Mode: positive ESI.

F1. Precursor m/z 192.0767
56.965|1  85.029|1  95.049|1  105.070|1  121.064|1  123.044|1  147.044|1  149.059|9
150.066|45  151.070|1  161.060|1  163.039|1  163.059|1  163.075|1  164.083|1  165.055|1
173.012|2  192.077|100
Ion formula C9H10N3O2+; adduct and structure open. RT = 26 s

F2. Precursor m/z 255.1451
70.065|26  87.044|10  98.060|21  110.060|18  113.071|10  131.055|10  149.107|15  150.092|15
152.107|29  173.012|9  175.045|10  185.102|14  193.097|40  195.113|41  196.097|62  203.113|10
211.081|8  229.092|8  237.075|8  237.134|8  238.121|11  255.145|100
C11H19N4O3+; most likely C11H18N4O3 as [M+H]+. No structure assigned. RT = 27 s

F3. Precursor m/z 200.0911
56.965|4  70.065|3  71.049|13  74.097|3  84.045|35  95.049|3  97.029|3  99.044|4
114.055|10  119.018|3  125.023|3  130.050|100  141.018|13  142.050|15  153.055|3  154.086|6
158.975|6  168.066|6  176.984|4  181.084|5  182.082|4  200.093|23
Fragments: 142.050 C6H8NO3+, 141.018 C6H5O4+, 130.050 C5H8NO3+, 84.045 C4H6NO+. Ion formula C9H14NO4+; adduct and structure open. RT = 28 s.
Structure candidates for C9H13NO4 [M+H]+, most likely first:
- 5-oxo-1-(3-oxobutyl)pyrrolidine-2-carboxylic acid, CC(=O)CCN1C(=O)CCC1C(=O)O 0.45
- 1-butanoyl-5-oxopyrrolidine-2-carboxylic acid, CCCC(=O)N1C(=O)CCC1C(=O)O 0.06
- 1-(2-methylpropanoyl)-5-oxopyrrolidine-2-carboxylic acid, CC(C)C(=O)N1C(=O)CCC1C(=O)O 0.05
- 3-methyl-4-(3-oxobutyl)morpholine-2,5-dione, CC(=O)CCN1C(=O)COC(=O)C1C 0.04
- O=C1CCC(C(=O)OCC=CCO)N1 (in silico) 0.03
- something else 0.37

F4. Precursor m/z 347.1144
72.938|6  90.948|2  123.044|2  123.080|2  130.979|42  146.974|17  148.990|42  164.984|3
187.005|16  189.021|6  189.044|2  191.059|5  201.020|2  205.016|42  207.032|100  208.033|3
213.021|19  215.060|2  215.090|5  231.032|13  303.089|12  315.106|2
Unassigned. RT = 37 s

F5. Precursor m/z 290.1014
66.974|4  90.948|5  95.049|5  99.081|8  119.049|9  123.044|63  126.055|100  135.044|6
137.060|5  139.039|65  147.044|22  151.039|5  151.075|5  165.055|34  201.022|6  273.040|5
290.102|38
Fragment formulas: 139.039 C7H7O3+, 126.055 C6H8NO2+, 123.044 C7H7O2+. C15H16NO5+; most likely C15H15NO5 as [M+H]+. No structure assigned. RT = 60 s.
Structure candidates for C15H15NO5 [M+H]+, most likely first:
- Cc1c(O)c(=O)ccn1C(Cc1ccc(O)cc1)C(=O)O 0.30
- Cc1cc(O)cc(=O)n1C(Cc1ccc(O)cc1)C(=O)O (in silico) 0.08
- something else 0.62

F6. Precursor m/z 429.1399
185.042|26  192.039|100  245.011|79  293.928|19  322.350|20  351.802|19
Not annotated. RT = 71 s

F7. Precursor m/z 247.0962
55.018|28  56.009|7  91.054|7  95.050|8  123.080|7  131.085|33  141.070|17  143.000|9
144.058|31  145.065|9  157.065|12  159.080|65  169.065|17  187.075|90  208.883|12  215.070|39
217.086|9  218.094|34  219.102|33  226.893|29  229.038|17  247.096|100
Ion formula C14H15O4+; adduct and structure open. RT = 72 s

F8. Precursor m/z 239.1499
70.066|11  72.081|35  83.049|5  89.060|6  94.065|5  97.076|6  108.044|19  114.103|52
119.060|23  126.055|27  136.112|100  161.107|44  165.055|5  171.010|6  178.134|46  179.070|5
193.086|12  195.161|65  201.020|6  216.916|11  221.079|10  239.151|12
Ion formula C11H19N4O2+; adduct and structure open. RT = 78 s

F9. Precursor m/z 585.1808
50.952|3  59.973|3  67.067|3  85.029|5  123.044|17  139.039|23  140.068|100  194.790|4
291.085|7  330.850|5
No confident match or formula. RT = 84 s

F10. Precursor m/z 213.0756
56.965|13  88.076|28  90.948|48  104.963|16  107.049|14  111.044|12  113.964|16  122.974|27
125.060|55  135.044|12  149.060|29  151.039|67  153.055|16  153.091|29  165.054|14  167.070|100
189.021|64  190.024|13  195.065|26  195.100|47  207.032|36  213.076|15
Ion formula C10H13O5+; adduct and structure open. RT = 85 s

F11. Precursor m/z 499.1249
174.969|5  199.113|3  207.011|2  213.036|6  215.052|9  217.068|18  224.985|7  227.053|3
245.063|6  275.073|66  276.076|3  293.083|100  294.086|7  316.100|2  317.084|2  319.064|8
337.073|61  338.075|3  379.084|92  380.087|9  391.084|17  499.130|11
No confident match or formula. RT = 90 s

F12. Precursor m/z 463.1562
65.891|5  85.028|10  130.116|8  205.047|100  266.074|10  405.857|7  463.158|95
C21H28NaO10+; most likely C21H28O10 as [M+Na]+. No structure assigned. RT = 96 s.
Structure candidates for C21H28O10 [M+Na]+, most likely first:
- COc1cc(C(O)C(CO)Oc2c(OC)cc(C(O)C(O)CO)cc2OC)ccc1O 0.21
- something else 0.79

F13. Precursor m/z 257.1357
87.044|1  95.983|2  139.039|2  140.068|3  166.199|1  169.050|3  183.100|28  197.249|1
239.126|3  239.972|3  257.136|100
Fragments: 239.126 C11H20NaO4+, 183.100 C8H16NaO3+. C11H22NaO5+; most likely C11H22O5 as [M+Na]+. No structure assigned. RT = 101 s

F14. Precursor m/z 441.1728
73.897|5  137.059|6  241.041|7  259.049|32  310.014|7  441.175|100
Unassigned. RT = 107 s

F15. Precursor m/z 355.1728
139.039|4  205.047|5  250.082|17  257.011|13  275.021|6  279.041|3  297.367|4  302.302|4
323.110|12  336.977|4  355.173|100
Unknown. RT = 108 s

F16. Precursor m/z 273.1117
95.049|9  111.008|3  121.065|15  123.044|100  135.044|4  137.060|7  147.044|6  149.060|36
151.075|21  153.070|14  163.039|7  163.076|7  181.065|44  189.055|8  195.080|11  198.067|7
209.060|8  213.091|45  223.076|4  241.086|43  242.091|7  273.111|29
Assigned ions: 241.086 C15H13O3+, 213.091 C14H13O2+, 181.065 C13H9O+, 123.044 C7H7O2+. C16H17O4+; most likely C16H16O4 as [M+H]+. No structure assigned. RT = 109 s.
Structure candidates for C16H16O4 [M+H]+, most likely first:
- 3,3'-dimethoxystilbene-4,4'-diol, COc1cc(C=Cc2ccc(O)c(OC)c2)ccc1O 0.30
- COc1ccc(C=Cc2ccc(OC)c(O)c2)cc1O 0.07
- COc1cc(C=Cc2cccc(OC)c2O)ccc1O 0.06
- something else 0.57

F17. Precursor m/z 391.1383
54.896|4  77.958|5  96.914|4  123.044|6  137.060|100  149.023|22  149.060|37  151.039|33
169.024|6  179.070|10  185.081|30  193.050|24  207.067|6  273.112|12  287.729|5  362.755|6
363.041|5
Main product ions: 193.050 C10H9O4+, 185.081 C9H13O4+, 151.039 C8H7O3+, 149.060 C9H9O2+, 149.023 C8H5O3+, 137.060 C8H9O2+. Tentative composition C20H23O8+. RT = 114 s

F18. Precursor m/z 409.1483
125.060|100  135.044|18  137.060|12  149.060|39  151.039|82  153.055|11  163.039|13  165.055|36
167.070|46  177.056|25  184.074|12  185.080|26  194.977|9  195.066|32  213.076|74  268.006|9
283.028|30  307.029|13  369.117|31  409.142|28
C20H25O9+; most likely C20H24O9 as [M+H]+. No structure assigned. RT = 115 s.
Structure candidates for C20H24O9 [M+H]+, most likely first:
- COc1cc(C(=O)C(CO)Oc2ccc(C(O)C(O)CO)cc2OC)ccc1O (in silico) 0.08
- COc1cc(C(O)C(CO)Oc2c(OC)cc(C(=O)CO)cc2OC)ccc1O 0.03
- something else 0.89

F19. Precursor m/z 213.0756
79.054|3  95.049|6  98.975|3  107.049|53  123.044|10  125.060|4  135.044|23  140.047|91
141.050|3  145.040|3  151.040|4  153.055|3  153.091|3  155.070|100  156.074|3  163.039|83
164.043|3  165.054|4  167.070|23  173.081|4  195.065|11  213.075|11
Ion formula C10H13O5+; adduct and structure open. Likely class: Organooxygen compounds. RT = 115 s

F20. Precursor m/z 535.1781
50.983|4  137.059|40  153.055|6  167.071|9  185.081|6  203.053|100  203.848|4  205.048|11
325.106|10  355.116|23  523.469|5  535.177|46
Fragments: 355.116 C18H20NaO6+, 325.106 C17H18NaO5+, 205.048 C9H10NaO4+, 203.053 C6H12NaO6+, 167.071 C9H11O3+, 137.059 C8H9O2+. C24H32NaO12+; most likely C24H32O12 as [M+Na]+. No structure assigned. RT = 117 s.
Structure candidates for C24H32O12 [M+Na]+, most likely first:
- COc1cc(C(OC2OC(CO)C(O)C(O)C2O)C(CO)c2cc(OC)c(O)c(OC)c2)ccc1O (in silico) 0.14
- something else 0.86

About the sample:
Instrument: Q Exactive
Study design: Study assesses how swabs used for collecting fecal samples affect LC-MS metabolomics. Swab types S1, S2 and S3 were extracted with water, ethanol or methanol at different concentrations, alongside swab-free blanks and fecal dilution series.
Run type: blank
Method: C18 RP-UHPLC Q Exactive positive
Dataset: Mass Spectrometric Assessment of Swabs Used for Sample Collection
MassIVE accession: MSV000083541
